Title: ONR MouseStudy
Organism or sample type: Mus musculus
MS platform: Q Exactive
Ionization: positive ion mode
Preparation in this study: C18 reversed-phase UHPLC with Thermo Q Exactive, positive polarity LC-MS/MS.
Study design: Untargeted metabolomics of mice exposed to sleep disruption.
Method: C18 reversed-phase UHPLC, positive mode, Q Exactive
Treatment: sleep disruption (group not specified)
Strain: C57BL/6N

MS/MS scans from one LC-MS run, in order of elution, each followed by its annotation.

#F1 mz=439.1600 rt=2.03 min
91.9266 3
95.0492 15 C6H7O+
107.0495 4 C7H7O+
123.0441 53 C7H7O2+
124.0481 4
135.0436 3
137.0598 4
140.0467 11 C7H8O3+•
151.0392 20 C8H7O3+
153.0537 3
155.0703 54 C8H11O3+
167.0699 19 C9H11O3+
177.0544 4
178.0623 4
183.0652 100 C9H11O4+
184.0687 9
195.0655 4 C10H11O4+
225.0763 14 C11H13O5+
-> C21H27O10+; most likely C21H26O10 as [M+H]+. No structure assigned. Estimated probability 0.97.
Ranked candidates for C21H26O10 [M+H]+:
- 19% COc1cc(C(O)C(CO)Oc2c(OC)cc(C(=O)CO)cc2OC)cc(OC)c1O (in silico)
- 81% other

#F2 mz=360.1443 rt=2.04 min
123.0441 10 C7H7O2+
137.0599 3
147.0439 4
163.0752 4
165.0546 4
190.0861 7 C11H12NO2+ loss of C8H10O4
191.0703 26 C11H11O3+ loss of C8H11NO3
192.0736 3
197.1171 2
203.0698 3
208.0969 100 C11H14NO3+ loss of C8H8O3
209.0439 2
209.1002 13
220.0970 2
325.1074 4 C19H17O5+ loss of H2O + NH3
342.1342 3
343.1139 2
360.1445 19 precursor
-> Ion formula C19H22NO6+; adduct and structure open. Estimated probability 0.99.

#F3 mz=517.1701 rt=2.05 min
123.0441 69 C7H7O2+
137.0594 5 C8H9O2+
139.0391 11 C7H7O3+
147.0444 22 C9H7O2+
149.0599 11 C9H9O2+
153.0183 11 C7H5O4+
163.0391 47 C9H7O3+
165.0551 22 C9H9O3+
167.0704 100 C9H11O3+
168.0735 8
177.0548 49 C10H9O3+
191.0697 7 C11H11O3+
193.0498 21 C10H9O4+
209.0811 33 C11H13O4+
227.0911 34 C11H15O5+
233.0809 8 C13H13O4+
260.1128 10
329.1012 15 C18H17O6+ loss of C8H12O5
-> C26H29O11+; most likely C26H28O11 as [M+H]+. No structure assigned. Estimated probability 0.96.

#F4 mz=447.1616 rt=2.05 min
58.9892 2
64.8901 2
73.9874 3
123.0441 12 C7H7O2+
142.8362 3
148.9004 3
167.8791 4
205.0481 30 C9H10NaO4+
235.0583 4 C10H12NaO5+
248.0253 3
250.0811 49 C11H15NaO5+•
251.0873 4
265.1437 4 C15H21O4+ loss of C6H7NaO5
436.9857 4
447.1631 100 precursor
-> C21H28NaO9+; most likely C21H28O9 as [M+Na]+. No structure assigned. Estimated probability 0.94.
Ranked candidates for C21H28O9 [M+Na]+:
- 46% COc1cc(C(O)C(CO)Oc2c(OC)cc(CC(O)CO)cc2OC)ccc1O
- 8% COc1cc(C(O)C(CO)Oc2c(OC)cc(C(C)O)cc2OC)cc(OC)c1O
- 46% other

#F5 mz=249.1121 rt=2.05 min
84.9599 7
124.0872 6
129.0698 5 C10H9+ loss of C4H8O4
131.0855 7 C10H11+ loss of C4H6O4
143.0860 6 C11H11+ loss of C3H6O4
159.0799 30 C11H11O+ loss of C3H6O3
161.0971 5
171.0798 8 C12H11O+ loss of C2H6O3
173.0582 5
187.0756 21 C12H11O2+ loss of C2H6O2
189.0901 9 C12H13O2+ loss of C2H4O2
204.0787 6 C12H12O3+•
209.0450 9
216.0773 5 C13H12O3+•
226.9203 5
226.9548 7
231.1008 5 C14H15O3+ loss of H2O
249.1122 100 precursor
-> Ion formula C14H17O4+; adduct and structure open. Estimated probability 1.00.

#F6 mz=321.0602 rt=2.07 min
61.9857 3
74.9118 3
139.0390 24 C7H7O3+ loss of C8H6O5
151.0391 100 C8H7O3+ loss of C7H6O5
152.0425 6
153.0185 5 C7H5O4+ loss of C8H8O4
172.8243 3
179.8428 3
207.0290 35 C10H7O5+ loss of C5H6O3
225.0395 6 C10H9O6+ loss of C5H4O2
261.0391 93 C13H9O6+ loss of C2H4O2
262.0423 19
303.0127 13
303.0486 90 C15H11O7+ loss of H2O
304.0519 17
321.0611 14 precursor
-> Ion formula C15H13O8+; adduct and structure open. Estimated probability 0.94.

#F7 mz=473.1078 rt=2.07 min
85.0289 10 C4H5O2+
123.0440 100 C7H7O2+
137.0595 8 C8H9O2+
139.0391 32 C7H7O3+
147.0438 10 C9H7O2+
151.0389 45 C8H7O3+
153.0180 8 C7H5O4+
163.0392 9 C9H7O3+
183.0288 70 C8H7O5+
207.0288 38 C10H7O5+
225.0394 11 C10H9O6+
249.0402 9 C12H9O6+
261.0393 35 C13H9O6+
301.0362 7
303.0498 73 C15H11O7+ loss of C8H10O4
303.0852 17 C16H15O6+ loss of C7H6O5
321.0599 45 C15H13O8+ loss of C8H8O3
455.0947 9 C23H19O10+ loss of H2O
-> Ion formula C23H21O11+; adduct and structure open. Estimated probability 0.94.

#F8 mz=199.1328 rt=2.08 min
71.0495 18 C4H7O+ loss of C7H12O2
74.0967 22
93.0699 28 C7H9+ loss of C4H10O3
109.0648 9 C7H9O+ loss of C4H10O2
119.0855 15 C9H11+ loss of C2H8O3
121.1012 50 C9H13+ loss of C2H6O3
123.0805 12 C8H11O+ loss of C3H8O2
125.0026 15
128.9508 21
135.1169 10 C10H15+ loss of CH2O2 + H2O
145.1012 27 C11H13+ loss of 3 H2O
146.9613 15
158.0028 9
163.1118 100 C11H15O+ loss of 2 H2O
164.1151 14
181.1223 99 C11H17O2+ loss of H2O
182.1257 14
199.1329 8 precursor
-> Ion formula C11H19O3+; adduct and structure open. Estimated probability 0.98.

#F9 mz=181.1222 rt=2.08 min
56.9653 13
57.0340 20 C3H5O+ loss of C8H12O
71.0495 23 C4H7O+ loss of C7H10O
81.0700 12 C6H9+ loss of C5H8O2
93.0699 42 C7H9+ loss of C4H8O2
111.9682 22
119.0857 18 C9H11+ loss of C2H6O2
121.0645 43 C8H9O+ loss of C3H8O
121.1012 73 C9H13+ loss of C2H4O2
123.0805 19 C8H11O+ loss of C3H6O
129.9789 15
135.1169 14 C10H15+ loss of CH2O2
137.0597 16 C8H9O2+ loss of C3H8
145.1013 36 C11H13+ loss of 2 H2O
149.0599 13
163.1119 92 C11H15O+ loss of H2O
176.9809 16
181.1222 100 precursor
-> Ion formula C11H17O2+; adduct and structure open. Estimated probability 0.99.

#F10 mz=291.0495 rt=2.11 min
81.0703 2
102.0914 2
123.0440 10 C7H7O2+ loss of C7H4O5
123.1172 2
139.0391 18 C7H7O3+ loss of C7H4O4
153.0183 9 C7H5O4+ loss of C7H6O3
187.0389 6 C11H7O3+ loss of C3H4O4
201.0547 2 C12H9O3+ loss of C2H2O4
202.1077 3
214.0262 3
215.0334 3 C12H7O4+ loss of C2H4O3
229.0495 27 C13H9O4+ loss of CH2O3
231.0289 5 C12H7O5+ loss of C2H4O2
244.0364 6 C13H8O5+•
249.1099 2
259.0227 4 C13H7O6+ loss of CH4O
273.0381 6 C14H9O6+ loss of H2O
291.0495 100 precursor
-> Ion formula C14H11O7+; adduct and structure open. Estimated probability 1.00.

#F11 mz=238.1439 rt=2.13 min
55.0185 4
59.0497 3
60.0449 100 C2H6NO+ loss of C11H14O2
69.0703 3
71.0860 3
81.0338 5 C5H5O+ loss of C8H15NO2
89.0599 4
93.0697 3
95.0491 3
95.0856 3
105.0697 3
122.0597 6 C7H8NO+ loss of C6H12O2
123.0440 11 C7H7O2+ loss of C6H13NO
151.1119 4 C10H15O+ loss of C3H5NO2
189.0911 15 C12H13O2+ loss of CH7NO
219.1015 12
220.1352 4
238.1439 45 precursor
-> Ion formula C13H20NO3+; adduct and structure open. Estimated probability 0.99.

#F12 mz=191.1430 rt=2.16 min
69.0338 9 C4H5O+ loss of C9H14
69.0703 3 C5H9+ loss of C8H10O
83.0493 9 C5H7O+ loss of C8H12
105.0699 3 C8H9+ loss of C5H10O
107.0856 19 C8H11+ loss of C5H8O
121.1013 7 C9H13+ loss of C4H6O
131.0856 6 C10H11+ loss of C3H8O
133.1013 9 C10H13+ loss of C3H6O
135.0805 9 C9H11O+ loss of C4H8
139.9824 3
145.1013 3 C11H13+ loss of C2H6O
147.1169 4 C11H15+ loss of C2H4O
149.0968 3 C10H13O+ loss of C3H6
149.1324 4 C11H17+ loss of C2H2O
158.1091 4 C12H14+•
167.9772 5
173.1326 11 C13H17+ loss of H2O
191.1431 100 precursor
-> Ion formula C13H19O+; adduct and structure open. Estimated probability 1.00.
